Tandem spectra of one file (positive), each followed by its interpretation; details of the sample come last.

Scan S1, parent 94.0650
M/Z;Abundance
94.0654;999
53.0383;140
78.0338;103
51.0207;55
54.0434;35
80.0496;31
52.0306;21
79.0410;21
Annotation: Ion formula C6H8N+; adduct and structure open. Class: Pyridines and derivatives. Estimated probability 1.00. tR 14.3 min.
Peak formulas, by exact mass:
- 94.0654 C6H8N+ (precursor)
- 80.0496 C5H6N+ (CH2 lost)
- 79.0410 C5H5N+•
- 78.0338 C5H4N+ (CH4 lost)
- 53.0383 C4H5+ (C2H3N lost)

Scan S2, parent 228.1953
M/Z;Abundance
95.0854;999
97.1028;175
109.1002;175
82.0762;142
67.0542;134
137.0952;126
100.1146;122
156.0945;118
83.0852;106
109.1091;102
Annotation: Ion formula C13H26NO2+; adduct and structure open. Estimated probability 0.99. tR 12.6 min.
Peak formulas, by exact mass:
- 109.1002 C8H13+
- 95.0854 C7H11+
- 83.0852 C6H11+
- 67.0542 C5H7+

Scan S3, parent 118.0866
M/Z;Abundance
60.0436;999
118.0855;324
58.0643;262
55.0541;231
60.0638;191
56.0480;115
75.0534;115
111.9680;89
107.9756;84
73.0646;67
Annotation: Ion formula C5H12NO2+; adduct and structure open. Estimated probability 0.91. tR 12.1 min.
Peak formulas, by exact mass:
- 118.0855 C5H12NO2+ (precursor)
- 73.0646 C4H9O+ (CH3NO lost)
- 60.0436 C2H6NO+ (C3H6O lost)
- 58.0643 C3H8N+ (C2H4O2 lost)
- 55.0541 C4H7+ (CH5NO2 lost)

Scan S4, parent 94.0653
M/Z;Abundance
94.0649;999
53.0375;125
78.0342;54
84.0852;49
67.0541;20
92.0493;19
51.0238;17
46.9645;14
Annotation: Ion formula C6H8N+; adduct and structure open. Class: Pyridines and derivatives. Estimated probability 1.00. tR 14.1 min.
Peak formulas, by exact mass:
- 94.0649 C6H8N+ (precursor)
- 78.0342 C5H4N+ (CH4 lost)
- 67.0541 C5H7+ (HCN lost)
- 53.0375 C4H5+ (C2H3N lost)
- 51.0238 C4H3+ (C2H5N lost)

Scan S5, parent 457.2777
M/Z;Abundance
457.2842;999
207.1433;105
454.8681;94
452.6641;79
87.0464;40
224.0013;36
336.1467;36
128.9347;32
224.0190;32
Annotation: No confident match or formula. tR 14.4 min.

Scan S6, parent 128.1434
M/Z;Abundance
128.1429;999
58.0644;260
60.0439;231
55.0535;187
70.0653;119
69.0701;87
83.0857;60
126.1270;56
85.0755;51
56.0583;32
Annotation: Likely formula C8H17N ([M+H]+, ion C8H18N+). Estimated probability 0.96. tR 16.0 min.
Peak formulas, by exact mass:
- 128.1429 C8H18N+ (precursor)
- 83.0857 C6H11+ (C2H7N lost)
- 70.0653 C4H8N+ (C4H10 lost)
- 69.0701 C5H9+ (C3H9N lost)
- 58.0644 C3H8N+ (C5H10 lost)
- 55.0535 C4H7+ (C4H11N lost)

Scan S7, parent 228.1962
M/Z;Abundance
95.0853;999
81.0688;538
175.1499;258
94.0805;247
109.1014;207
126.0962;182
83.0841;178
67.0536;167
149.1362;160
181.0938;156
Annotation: Ion formula C13H26NO2+; adduct and structure open. Class: Carboxylic acids and derivatives. Estimated probability 0.97. tR 12.2 min.
Peak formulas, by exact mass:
- 109.1014 C8H13+
- 95.0853 C7H11+
- 81.0688 C6H9+
- 67.0536 C5H7+

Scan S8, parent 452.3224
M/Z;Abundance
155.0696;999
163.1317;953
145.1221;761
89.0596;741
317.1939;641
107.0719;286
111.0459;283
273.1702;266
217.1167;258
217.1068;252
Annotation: Ion formula C22H46NO8+; adduct and structure open. Estimated probability 0.99. tR 12.3 min.
Peak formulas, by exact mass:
- 217.1068 C10H17O5+
- 163.1317 C8H19O3+
- 155.0696 C8H11O3+
- 145.1221 C8H17O2+
- 89.0596 C4H9O2+

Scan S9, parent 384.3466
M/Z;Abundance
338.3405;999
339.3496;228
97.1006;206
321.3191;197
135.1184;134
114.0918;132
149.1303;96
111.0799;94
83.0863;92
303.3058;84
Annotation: Likely formula C23H45NO3 ([M+H]+, ion C23H46NO3+). Estimated probability 0.97. tR 12.2 min.
Peak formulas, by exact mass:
- 338.3405 C22H44NO+ (CH2O2 lost)
- 303.3058 C22H39+ (CH7NO3 lost)
- 114.0918 C6H12NO+
- 111.0799 C7H11O+
- 97.1006 C7H13+
- 83.0863 C6H11+

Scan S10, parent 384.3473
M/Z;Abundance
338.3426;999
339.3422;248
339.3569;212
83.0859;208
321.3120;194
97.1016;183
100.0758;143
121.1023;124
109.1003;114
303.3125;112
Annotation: Likely formula C23H45NO3 ([M+H]+, ion C23H46NO3+). Estimated probability 0.97. tR 12.2 min.
Peak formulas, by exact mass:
- 338.3426 C22H44NO+ (CH2O2 lost)
- 109.1003 C8H13+
- 100.0758 C5H10NO+
- 97.1016 C7H13+
- 83.0859 C6H11+

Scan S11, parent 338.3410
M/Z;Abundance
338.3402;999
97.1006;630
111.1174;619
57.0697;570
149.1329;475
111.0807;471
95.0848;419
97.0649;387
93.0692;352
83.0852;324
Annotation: Likely formula C22H43NO ([M+H]+, ion C22H44NO+). Estimated probability 1.00. tR 12.2 min.
Peak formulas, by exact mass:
- 338.3402 C22H44NO+ (precursor)
- 149.1329 C11H17+
- 111.1174 C8H15+
- 111.0807 C7H11O+
- 97.1006 C7H13+
- 97.0649 C6H9O+
- 95.0848 C7H11+
- 93.0692 C7H9+
- 83.0852 C6H11+
- 57.0697 C4H9+

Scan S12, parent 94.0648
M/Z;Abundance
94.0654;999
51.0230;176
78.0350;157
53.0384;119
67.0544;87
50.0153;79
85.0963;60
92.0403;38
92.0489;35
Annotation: Ion formula C6H8N+; adduct and structure open. Class: Pyridines and derivatives. Estimated probability 1.00. tR 14.3 min.
Peak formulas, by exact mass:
- 94.0654 C6H8N+ (precursor)
- 67.0544 C5H7+ (HCN lost)
- 53.0384 C4H5+ (C2H3N lost)
- 51.0230 C4H3+ (C2H5N lost)
- 50.0153 C4H2+•

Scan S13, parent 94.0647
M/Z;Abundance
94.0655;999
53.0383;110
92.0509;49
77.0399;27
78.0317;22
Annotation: Ion formula C6H8N+; adduct and structure open. Estimated probability 1.00. tR 14.7 min.
Peak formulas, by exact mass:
- 94.0655 C6H8N+ (precursor)
- 53.0383 C4H5+ (C2H3N lost)

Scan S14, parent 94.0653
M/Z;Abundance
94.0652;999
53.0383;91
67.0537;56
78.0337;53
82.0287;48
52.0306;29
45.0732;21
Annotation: Ion formula C6H8N+; adduct and structure open. Class: Pyridines and derivatives. Estimated probability 1.00. tR 14.9 min.
Peak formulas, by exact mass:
- 94.0652 C6H8N+ (precursor)
- 78.0337 C5H4N+ (CH4 lost)
- 67.0537 C5H7+ (HCN lost)
- 53.0383 C4H5+ (C2H3N lost)

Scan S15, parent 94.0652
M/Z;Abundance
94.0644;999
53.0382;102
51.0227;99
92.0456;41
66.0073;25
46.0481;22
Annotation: Ion formula C6H8N+; adduct and structure open. Class: Pyridines and derivatives. Estimated probability 1.00. tR 15.7 min.
Peak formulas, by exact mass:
- 94.0644 C6H8N+ (precursor)
- 53.0382 C4H5+ (C2H3N lost)
- 51.0227 C4H3+ (C2H5N lost)

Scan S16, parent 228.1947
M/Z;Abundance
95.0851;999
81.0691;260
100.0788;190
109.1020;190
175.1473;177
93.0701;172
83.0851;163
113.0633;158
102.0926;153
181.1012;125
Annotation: Ion formula C13H26NO2+; adduct and structure open. Estimated probability 0.96. tR 12.4 min.
Peak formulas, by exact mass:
- 175.1473 C13H19+ (2 H2O + NH3 lost)
- 95.0851 C7H11+
- 93.0701 C7H9+
- 83.0851 C6H11+
- 81.0691 C6H9+

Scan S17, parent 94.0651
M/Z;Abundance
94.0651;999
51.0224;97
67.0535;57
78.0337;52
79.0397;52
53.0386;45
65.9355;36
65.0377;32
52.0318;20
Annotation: Ion formula C6H8N+; adduct and structure open. Class: Pyridines and derivatives. Estimated probability 1.00. tR 14.3 min.
Peak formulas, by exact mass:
- 94.0651 C6H8N+ (precursor)
- 78.0337 C5H4N+ (CH4 lost)
- 67.0535 C5H7+ (HCN lost)
- 65.0377 C5H5+ (CH3N lost)
- 53.0386 C4H5+ (C2H3N lost)
- 51.0224 C4H3+ (C2H5N lost)

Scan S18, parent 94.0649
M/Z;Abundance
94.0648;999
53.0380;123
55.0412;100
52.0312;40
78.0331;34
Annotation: Ion formula C6H8N+; adduct and structure open. Class: Pyridines and derivatives. Estimated probability 1.00. tR 15.5 min.
Peak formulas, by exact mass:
- 94.0648 C6H8N+ (precursor)
- 78.0331 C5H4N+ (CH4 lost)
- 53.0380 C4H5+ (C2H3N lost)

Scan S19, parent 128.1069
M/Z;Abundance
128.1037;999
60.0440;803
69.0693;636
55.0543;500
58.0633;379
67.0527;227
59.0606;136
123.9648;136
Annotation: Ion formula C7H14NO+; adduct and structure open. Estimated probability 1.00. tR 13.3 min.
Peak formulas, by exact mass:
- 69.0693 C5H9+ (C2H5NO lost)
- 60.0440 C2H6NO+ (C5H8 lost)
- 55.0543 C4H7+ (C3H7NO lost)

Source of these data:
Source: Dictyotales
Mass spectrometer: UHPLC-ESI-MS qTof
Preparation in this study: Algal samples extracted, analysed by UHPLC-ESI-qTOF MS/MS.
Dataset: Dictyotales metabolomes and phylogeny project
